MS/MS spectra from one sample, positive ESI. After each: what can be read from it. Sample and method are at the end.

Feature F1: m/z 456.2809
87.0442 -- 100 = C4H7O2+; 89.0599 -- 38 = C4H9O2+; 99.0441 -- 44 = C5H7O2+; 103.0391 -- 82 = C4H7O3+; 131.0705 -- 20 = C6H11O3+; 133.0860 -- 38 = C6H13O3+; 253.1282 -- 12 = C10H21O7+; 275.1488 -- 18; 321.1543 -- 17; 339.1653 -- 86 = C14H27O9+
Annotation: Ion C20H42NO10+, likely [M+NH4]+ of C20H38O10; structure open. Estimated probability 0.96. Retention 6.2 min.

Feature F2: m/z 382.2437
87.0442 -- 15 = C4H7O2+; 117.0546 -- 100 = C5H9O3+; 131.0703 -- 4 = C6H11O3+; 133.0859 -- 6 = C6H13O3+; 179.0915 -- 16 = C7H15O5+; 265.1284 -- 43 = C11H21O7+; 283.1388 -- 4 = C11H23O8+ (loss of C6H13N); 382.2443 -- 7 = C17H36NO8+ precursor
Annotation: Ion C17H36NO8+, likely [M+NH4]+ of C17H32O8; structure open. Estimated probability 0.98. Retention 6.9 min.

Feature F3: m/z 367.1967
83.0493 -- 12 = C5H7O+; 89.0600 -- 28 = C4H9O2+; 111.0441 -- 22 = C6H7O2+; 151.0968 -- 21 = C6H15O4+; 155.0703 -- 100 = C8H11O3+; 173.0812 -- 65 = C8H13O4+; 217.1070 -- 41 = C10H17O5+; 261.1337 -- 91 = C12H21O6+; 335.1227 -- 11; 349.1340 -- 16
Annotation: Ion C16H31O9+, likely [M+H]+ of C16H30O9; structure open. Estimated probability 0.94. Retention 4.6 min.
Candidates for C16H30O9 [M+H]+, with the chance of each: O=C(O)CCCCC(=O)OCCOCCOCCOCCOCCO, p=0.16; O=C(CCCCC(=O)OCCOCCOCCO)OCCOCCO (in silico), p=0.06; something else, p=0.78

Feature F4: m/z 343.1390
149.0235 -- 30 = C8H5O3+; 193.0496 -- 29 = C10H9O4+; 237.0758 -- 7 = C12H13O5+; 255.0864 -- 39 = C12H15O6+ (loss of C4H8O2); 281.1021 -- 100 = C14H17O6+ (loss of C2H6O2)
Annotation: Ion C16H23O8+, likely [M+H]+ of C16H22O8; structure open. Estimated probability 0.98. Retention 5.3 min.
Candidates for C16H22O8 [M+H]+, with the chance of each: bis[2-(2-hydroxyethoxy)ethyl] benzene-1,3-dicarboxylate, O=C(OCCOCCO)c1cccc(C(=O)OCCOCCO)c1, p=0.11; bis[2-(2-hydroxyethoxy)ethyl] benzene-1,4-dicarboxylate, O=C(OCCOCCO)c1ccc(C(=O)OCCOCCO)cc1, p=0.10; something else, p=0.79

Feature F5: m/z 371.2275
87.0443 -- 5 = C4H7O2+; 89.0599 -- 100 = C4H9O2+; 133.0860 -- 58 = C6H13O3+; 177.1123 -- 11 = C8H17O4+; 371.2294 -- 5 = C16H35O9+ precursor
Annotation: The ion is C16H35O9+. Class: Organooxygen compounds. Estimated probability 0.99. Retention 3.6 min.

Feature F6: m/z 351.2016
89.0599 -- 24 = C4H9O2+; 111.0441 -- 34 = C6H7O2+; 117.0911 -- 55 = C6H13O2+; 129.0546 -- 11 = C6H9O3+; 135.1017 -- 57 = C6H15O3+; 155.0705 -- 94 = C8H11O3+; 173.0812 -- 67 = C8H13O4+; 199.0967 -- 9; 217.1073 -- 100 = C10H17O5+; 261.1335 -- 22 = C12H21O6+ (loss of C4H10O2)
Annotation: Ion C16H31O8+, likely [M+H]+ of C16H30O8; structure open. Estimated probability 0.99. Retention 5.9 min.

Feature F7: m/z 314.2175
87.0442 -- 8 = C4H7O2+; 89.0598 -- 100 = C4H9O2+; 133.0860 -- 72 = C6H13O3+; 147.1015 -- 6 = C7H15O3+; 177.1123 -- 15; 191.1279 -- 7; 195.1229 -- 9 = C8H19O5+; 297.1908 -- 32 = C13H29O7+ (loss of NH3)
Annotation: Ion C13H32NO7+, likely [M+NH4]+ of C13H28O7; structure open. Estimated probability 1.00. Retention 3.5 min.

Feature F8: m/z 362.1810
83.0492 -- 5 = C5H7O+; 111.0440 -- 12 = C6H7O2+; 155.0702 -- 77 = C8H11O3+; 173.0808 -- 56 = C8H13O4+; 217.1070 -- 32 = C10H17O5+; 345.1542 -- 100 = C16H25O8+ (loss of NH3)
Annotation: The ion is C16H28NO8+. Class: Carboxylic acids and derivatives. Estimated probability 0.99. Retention 7.6 min.

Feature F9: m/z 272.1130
89.0598 -- 44 = C4H9O2+; 107.0703 -- 39 = C4H11O3+; 149.0234 -- 100 = C8H5O3+; 193.0496 -- 10 = C10H9O4+ (loss of C2H9NO2); 237.0758 -- 6 = C12H13O5+ (loss of H2O + NH3)
Annotation: The ion is C12H18NO6+. Estimated probability 1.00. Retention 4.5 min.

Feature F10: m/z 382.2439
87.0442 -- 16 = C4H7O2+; 89.0599 -- 15 = C4H9O2+; 99.0442 -- 100 = C5H7O2+; 115.0393 -- 11 = C5H7O3+; 133.0862 -- 17 = C6H13O3+; 143.1069 -- 10 = C8H15O2+; 159.0654 -- 37 = C7H11O4+; 215.1276 -- 16; 247.1179 -- 92; 265.1281 -- 22 = C11H21O7+
Annotation: Ion C17H36NO8+, likely [M+NH4]+ of C17H32O8; structure open. Estimated probability 0.97. Retention 6.1 min.

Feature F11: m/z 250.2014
83.0857 -- 5 = C6H11+; 87.0442 -- 67 = C4H7O2+; 89.0598 -- 10 = C4H9O2+; 133.0860 -- 100 = C6H13O3+
Annotation: The ion is C12H28NO4+. Estimated probability 0.92. Retention 7.1 min.
Candidates for C12H24O4 [M+NH4]+, with the chance of each: 2,2,3,3-tetramethyl-1,4,7,10-tetraoxacyclododecane, CC1(C)OCCOCCOCCOC1(C)C, p=0.13; 2-[2-(2-hex-1-enoxyethoxy)ethoxy]ethanol, CCCCC=COCCOCCOCCO, p=0.03; something else, p=0.84

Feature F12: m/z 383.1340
99.0441 -- 4 = C5H7O2+; 111.0441 -- 5 = C6H7O2+; 131.1067 -- 4 = C7H15O2+; 149.0236 -- 21 = C8H5O3+; 155.0703 -- 16 = C8H11O3+; 173.0814 -- 11 = C8H13O4+; 193.0496 -- 100 = C10H9O4+; 237.0759 -- 95 = C12H13O5+; 365.1230 -- 29 = C18H21O8+ (loss of H2O)
Annotation: Ion C18H23O9+, likely [M+H]+ of C18H22O9; structure open. Estimated probability 0.86. Retention 6.7 min.

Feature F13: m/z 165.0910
91.0544 -- 8 = C7H7+ (loss of C3H6O2); 105.0700 -- 38 = C8H9+ (loss of C2H4O2); 119.0857 -- 100 = C9H11+ (loss of CH2O2); 123.0805 -- 13 = C8H11O+ (loss of C2H2O); 147.0806 -- 28 = C10H11O+ (loss of H2O); 165.0912 -- 8 = C10H13O2+ precursor
Annotation: The ion is C10H13O2+. Estimated probability 1.00. Retention 7.1 min.

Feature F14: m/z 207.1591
83.0857 -- 6 = C6H11+; 89.0598 -- 100 = C4H9O2+; 101.0962 -- 10 = C6H13O+; 133.0860 -- 15 = C6H13O3+ (loss of C4H10O); 151.0966 -- 10 = C6H15O4+ (loss of C4H8)
Annotation: Triethylene glycol monobutyl ether, CCCCOCCOCCOCCO; C10H22O4, [M+H]+. No standard was run. Class: Organooxygen compounds. Estimated probability 0.98. Retention 5.4 min.
Candidates for C10H22O4 [M+H]+, with the chance of each: Triethylene glycol monobutyl ether, CCCCOCCOCCOCCO, p=0.98; something else, p=0.02

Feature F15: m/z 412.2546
87.0442 -- 72 = C4H7O2+; 89.0598 -- 52 = C4H9O2+; 99.0441 -- 36 = C5H7O2+; 103.0391 -- 63 = C4H7O3+; 133.0860 -- 22 = C6H13O3+; 177.1123 -- 30 = C8H17O4+; 209.1021 -- 17 = C8H17O6+; 231.1230 -- 29; 277.1286 -- 16; 295.1390 -- 100 = C12H23O8+
Annotation: Ion C18H38NO9+, likely [M+NH4]+ of C18H34O9; structure open. Class: Carboxylic acids and derivatives. Estimated probability 0.98. Retention 6.0 min.

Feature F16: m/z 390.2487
99.0442 -- 46 = C5H7O2+; 111.0442 -- 27 = C6H7O2+; 121.1013 -- 21 = C9H13+; 128.0707 -- 38 = C6H10NO2+; 139.1118 -- 72 = C9H15O+; 155.0704 -- 31 = C8H11O3+; 156.1385 -- 87 = C9H18NO+; 174.1490 -- 52 = C9H20NO2+; 284.1859 -- 100 = C15H26NO4+; 328.2122 -- 20 = C17H30NO5+ (loss of C2H6O2)
Annotation: The ion is C19H36NO7+. Class: Fatty Acyls. Estimated probability 0.99. Retention 7.0 min.

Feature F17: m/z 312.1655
87.0442 -- 9 = C4H7O2+; 89.0599 -- 10 = C4H9O2+; 99.0442 -- 100 = C5H7O2+; 115.0755 -- 12 = C6H11O2+; 117.0548 -- 27 = C5H9O3+; 133.0861 -- 5 = C6H13O3+; 231.1225 -- 5 = C11H19O5+ (loss of CH7NO3); 277.1298 -- 5 = C12H21O7+ (loss of H2O + NH3)
Annotation: Ion C12H26NO8+, likely [M+NH4]+ of C12H22O8; structure open. Estimated probability 0.98. Retention 4.0 min.
Candidates for C12H22O8 [M+NH4]+, with the chance of each: O=C(O)CCOCCOCCOCCOCCC(=O)O, p=0.27; something else, p=0.73

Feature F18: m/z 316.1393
149.0234 -- 14 = C8H5O3+; 193.0496 -- 52; 237.0758 -- 100 = C12H13O5+ (loss of C2H9NO2); 255.0865 -- 5 = C12H15O6+ (loss of C2H7NO); 281.1024 -- 6 = C14H17O6+ (loss of H2O + NH3)
Annotation: Ion C14H22NO7+, likely [M+NH4]+ of C14H18O7; structure open. Class: Benzene and substituted derivatives. Estimated probability 0.96. Retention 5.1 min.
Candidates for C14H18O7 [M+NH4]+, with the chance of each: O=C(OCCO)c1ccc(C(=O)OCCOCCO)cc1, p=0.18; 4-[2-[2-(2-hydroxyethoxy)ethoxy]ethoxycarbonyl]benzoic acid, O=C(O)c1ccc(C(=O)OCCOCCOCCO)cc1, p=0.14; something else, p=0.68

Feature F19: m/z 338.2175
87.0442 -- 17 = C4H7O2+; 103.0390 -- 5 = C4H7O3+; 117.0546 -- 100 = C5H9O3+; 135.0652 -- 27 = C5H11O4+; 221.1021 -- 54 = C9H17O6+
Annotation: Ion C15H32NO7+, likely [M+NH4]+ of C15H28O7; structure open. Class: Carboxylic acids and derivatives. Estimated probability 0.99. Retention 6.8 min.

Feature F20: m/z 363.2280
100.1122 -- 17 = C6H14N+; 105.0336 -- 100 = C7H5O+; 111.0442 -- 7 = C6H7O2+; 134.0600 -- 7 = C8H8NO+; 204.1385 -- 88 = C13H18NO+; 210.1491 -- 27 = C12H20NO2+; 221.1651 -- 22 = C13H21N2O+; 228.1595 -- 18 = C12H22NO3+; 331.2020 -- 48 = C19H27N2O3+ (loss of CH4O); 363.2283 -- 23 = C20H31N2O4+ precursor
Annotation: Ion C20H31N2O4+, likely [M+H]+ of C20H30N2O4; structure open. Estimated probability 1.00. Retention 7.2 min.

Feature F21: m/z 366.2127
87.0443 -- 16 = C4H7O2+; 89.0599 -- 10 = C4H9O2+; 103.0391 -- 11 = C4H7O3+; 127.0755 -- 10 = C7H11O2+; 155.0705 -- 40 = C8H11O3+; 159.1018 -- 100 = C8H15O3+; 173.0811 -- 46 = C8H13O4+; 221.1388 -- 13 = C10H21O5+; 275.1129 -- 12; 313.1653 -- 10 = C16H25O6+ (loss of 2 H2O + NH3)
Annotation: Ion C16H32NO8+, likely [M+NH4]+ of C16H28O8; structure open. Estimated probability 1.00. Retention 7.7 min.

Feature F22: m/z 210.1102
89.0598 -- 5 = C4H9O2+; 100.0758 -- 50 = C5H10NO+; 101.0596 -- 7 = C5H9O2+; 103.0755 -- 24 = C5H11O2+; 117.0911 -- 21 = C6H13O2+ (loss of C3H4NNaO); 150.0915 -- 3 = C9H12NO+ (loss of H5NaO2); 178.0531 -- 11; 192.1024 -- 5; 193.1436 -- 7; 210.1105 -- 100 = C9H17NNaO3+ precursor
Annotation: Ion C9H17NNaO3+, likely [M+Na]+ of C9H17NO3; structure open. This ion alone may not settle the call. Estimated probability 0.91. Retention 4.2 min.

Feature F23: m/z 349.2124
100.1121 -- 9 = C6H14N+; 105.0336 -- 100 = C7H5O+; 134.0604 -- 7 = C8H8NO+; 204.1386 -- 83 = C13H18NO+; 209.1650 -- 6 = C12H21N2O+; 210.1492 -- 25 = C12H20NO2+; 221.1649 -- 11 = C13H21N2O+; 228.1599 -- 19 = C12H22NO3+; 331.2021 -- 45 = C19H27N2O3+ (loss of H2O); 349.2099 -- 13 = C19H29N2O4+ precursor
Annotation: Ion C19H29N2O4+, likely [M+H]+ of C19H28N2O4; structure open. Estimated probability 0.99. Retention 6.1 min.
Candidates for C19H28N2O4 [M+H]+, with the chance of each: O=C(O)CCCCC(=O)NCCCCCCNC(=O)c1ccccc1 (in silico), p=0.15; something else, p=0.85

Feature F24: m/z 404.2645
111.0441 -- 27 = C6H7O2+; 128.0708 -- 37 = C6H10NO2+; 135.1172 -- 34 = C10H15+; 153.1277 -- 50 = C10H17O+; 155.0708 -- 31 = C8H11O3+; 170.1542 -- 62 = C10H20NO+; 188.1649 -- 39 = C10H22NO2+; 217.1073 -- 20 = C10H17O5+; 298.2018 -- 100 = C16H28NO4+; 342.2275 -- 21 = C18H32NO5+ (loss of C2H6O2)
Annotation: The ion is C20H38NO7+. Estimated probability 0.99. Retention 7.6 min.

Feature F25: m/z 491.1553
149.0235 -- 56 = C8H5O3+; 193.0496 -- 100 = C10H9O4+; 255.0864 -- 9 = C12H15O6+; 281.1021 -- 76 = C14H17O6+; 385.0921 -- 6 = C20H17O8+; 403.1027 -- 24 = C20H19O9+ (loss of C4H8O2); 429.1183 -- 50 = C22H21O9+ (loss of C2H6O2); 473.1446 -- 50 = C24H25O10+ (loss of H2O)
Annotation: The ion is C24H27O11+. Estimated probability 0.99. Retention 7.6 min.

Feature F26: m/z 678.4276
87.0442 -- 98 = C4H7O2+; 89.0598 -- 100 = C4H9O2+; 99.0441 -- 34 = C5H7O2+; 99.0805 -- 31 = C6H11O+; 103.0390 -- 18 = C4H7O3+; 117.0547 -- 32 = C5H9O3+; 131.0705 -- 41 = C6H11O3+; 133.0860 -- 77 = C6H13O3+; 143.1070 -- 15 = C8H15O2+; 177.1121 -- 20 = C8H17O4+
Annotation: Ion C30H64NO15+, likely [M+NH4]+ of C30H60O15; structure open. Estimated probability 0.98. Retention 6.6 min.

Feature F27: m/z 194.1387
89.0598 -- 34 = C4H9O2+; 133.0860 -- 10 = C6H13O3+ (loss of C2H7NO); 177.1123 -- 100 = C8H17O4+ (loss of NH3)
Annotation: The ion is C8H20NO4+. Estimated probability 1.00. Retention 2.6 min.

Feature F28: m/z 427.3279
100.1120 -- 32 = C6H14N+; 142.1227 -- 100 = C8H16NO+; 159.1493 -- 14 = C8H19N2O+; 210.1493 -- 26 = C12H20NO2+; 228.1597 -- 17 = C12H22NO3+; 268.2018 -- 10 = C14H26N3O2+; 269.1862 -- 61 = C14H25N2O3+; 392.1406 -- 8; 409.3167 -- 11 = C22H41N4O3+ (loss of H2O); 427.3280 -- 75 = C22H43N4O4+ precursor
Annotation: Ion C22H43N4O4+, likely [M+H]+ of C22H42N4O4; structure open. Estimated probability 0.96. Retention 4.6 min.
Candidates for C22H42N4O4 [M+H]+, with the chance of each: CC(=O)NCCCCCCNC(=O)CCCCC(=O)NCCCCCCNC(C)=O (in silico), p=0.15; something else, p=0.85

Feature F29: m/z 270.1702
83.0858 -- 33 = C6H11+; 97.1014 -- 40 = C7H13+; 100.0758 -- 25 = C5H10NO+; 111.0442 -- 28 = C6H7O2+; 125.0963 -- 49 = C8H13O+; 128.0707 -- 64 = C6H10NO2+; 142.1228 -- 100 = C8H16NO+; 196.1052 -- 50; 238.1158 -- 30; 270.1710 -- 30 = C14H24NO4+ precursor
Annotation: The ion is C14H24NO4+. Estimated probability 0.97. Retention 7.4 min.

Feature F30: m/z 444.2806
81.0702 -- 30 = C6H9+; 87.0442 -- 22 = C4H7O2+; 89.0598 -- 81 = C4H9O2+; 99.0806 -- 49 = C6H11O+; 117.0547 -- 100 = C5H9O3+; 133.0861 -- 63 = C6H13O3+; 143.1069 -- 28 = C8H15O2+; 171.1021 -- 10 = C9H15O3+; 187.1332 -- 24 = C10H19O3+; 427.2541 -- 28 = C19H39O10+ (loss of NH3)
Annotation: Ion C19H42NO10+, likely [M+NH4]+ of C19H38O10; structure open. Estimated probability 0.96. Retention 5.7 min.

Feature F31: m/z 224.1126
89.0599 -- 100 = C4H9O2+; 90.0632 -- 64; 117.0548 -- 96 = C5H9O3+; 117.0911 -- 58 = C6H13O2+; 118.0945 -- 88; 133.0860 -- 20 = C6H13O3+ (loss of C2H5NO3); 134.0894 -- 31; 135.0653 -- 8 = C5H11O4+ (loss of C3H7NO2); 162.1208 -- 4; 207.0867 -- 6 = C8H15O6+ (loss of NH3)
Annotation: Ion C8H18NO6+, likely [M+NH4]+ of C8H14O6; structure open. Estimated probability 0.99. Retention 3.6 min.

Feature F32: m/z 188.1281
98.0966 -- 9 = C6H12N+ (loss of C3H6O3); 126.0914 -- 15 = C7H12NO+ (loss of C2H6O2); 128.0707 -- 4; 170.1177 -- 100 = C9H16NO2+ (loss of H2O); 188.1283 -- 26 = C9H18NO3+ precursor
Annotation: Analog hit: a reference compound | CCCNC(C=O)C(O)C(O)C(O)CO | [M+H]+ | delta -34.0055 | -H2O2. Formula C9H17NO3, [M+H]+. Treat the relationship as a lead only. Retention 2.7 min.

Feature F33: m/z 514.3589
87.0442 -- 67 = C4H7O2+; 89.0599 -- 100 = C4H9O2+; 131.0705 -- 26 = C6H11O3+; 133.0860 -- 61 = C6H13O3+; 155.0704 -- 38 = C8H11O3+; 177.1124 -- 28 = C8H17O4+; 217.1074 -- 60 = C10H17O5+; 219.0768 -- 88; 281.1136 -- 30; 379.2330 -- 48
Annotation: Ion C24H52NO10+, likely [M+NH4]+ of C24H48O10; structure open. Estimated probability 0.96. Retention 7.4 min.

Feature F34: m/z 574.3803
87.0443 -- 100 = C4H7O2+; 89.0599 -- 34 = C4H9O2+; 99.0442 -- 13 = C5H7O2+; 113.0598 -- 20 = C6H9O2+; 117.0549 -- 8 = C5H9O3+; 131.0705 -- 16 = C6H11O3+; 133.0861 -- 25 = C6H13O3+; 157.0864 -- 6 = C8H13O3+; 175.0970 -- 10 = C8H15O4+; 439.2548 -- 13
Annotation: Ion C26H56NO12+, likely [M+NH4]+ of C26H52O12; structure open. Estimated probability 0.97. Retention 6.4 min.
Candidates for C26H52O12 [M+NH4]+, with the chance of each: CCCCOCCOCCOCCOCCOCCOCCOCCOCCOCCOCCOC(C)=O, p=0.11; something else, p=0.89

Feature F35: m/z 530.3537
87.0443 -- 100 = C4H7O2+; 89.0599 -- 25 = C4H9O2+; 95.0493 -- 6 = C6H7O+; 99.0442 -- 6 = C5H7O2+; 113.0598 -- 17 = C6H9O2+; 131.0705 -- 18 = C6H11O3+; 133.0861 -- 16 = C6H13O3+; 175.0967 -- 7 = C8H15O4+; 219.1229 -- 9 = C10H19O5+; 395.2279 -- 18
Annotation: Ion C24H52NO11+, likely [M+NH4]+ of C24H48O11; structure open. Estimated probability 0.96. Retention 6.3 min.

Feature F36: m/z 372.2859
96.0808 -- 6 = C6H10N+; 100.1121 -- 36 = C6H14N+; 114.0915 -- 11 = C6H12NO+; 129.0911 -- 5 = C7H13O2+; 206.1178 -- 6; 209.1650 -- 14 = C12H21N2O+; 224.1284 -- 9; 227.1757 -- 6 = C12H23N2O2+; 256.1545 -- 5 = C13H22NO4+; 372.2861 -- 100 = C19H38N3O4+ precursor
Annotation: Ion C19H38N3O4+, likely [M+H]+ of C19H37N3O4; structure open. Estimated probability 0.98. Retention 4.1 min.

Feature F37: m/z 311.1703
89.0599 -- 29 = C4H9O2+; 117.0547 -- 100 = C5H9O3+; 133.0861 -- 12 = C6H13O3+; 161.0813 -- 5 = C7H13O4+
Annotation: The ion is C13H27O8+. Estimated probability 1.00. Retention 3.8 min.

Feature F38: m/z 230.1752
84.0812 -- 8 = C5H10N+; 95.0858 -- 9 = C7H11+; 112.1123 -- 87 = C7H14N+; 130.1228 -- 100 = C7H16NO+; 174.1129 -- 15 = C8H16NO3+ (loss of C4H8)
Annotation: C12H23NO3, [M+H]+: Icaridin or an isomer (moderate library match). CCC(C)OC(=O)N1CCCCC1CCO. Retention 4.6 min.

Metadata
Source given for the study: environmental samples
MS platform: Q Exactive
Study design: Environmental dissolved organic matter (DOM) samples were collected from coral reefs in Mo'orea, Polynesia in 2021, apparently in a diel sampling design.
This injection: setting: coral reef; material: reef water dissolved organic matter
Title: Moorea2021 Diel PearlJam Recharge
MassIVE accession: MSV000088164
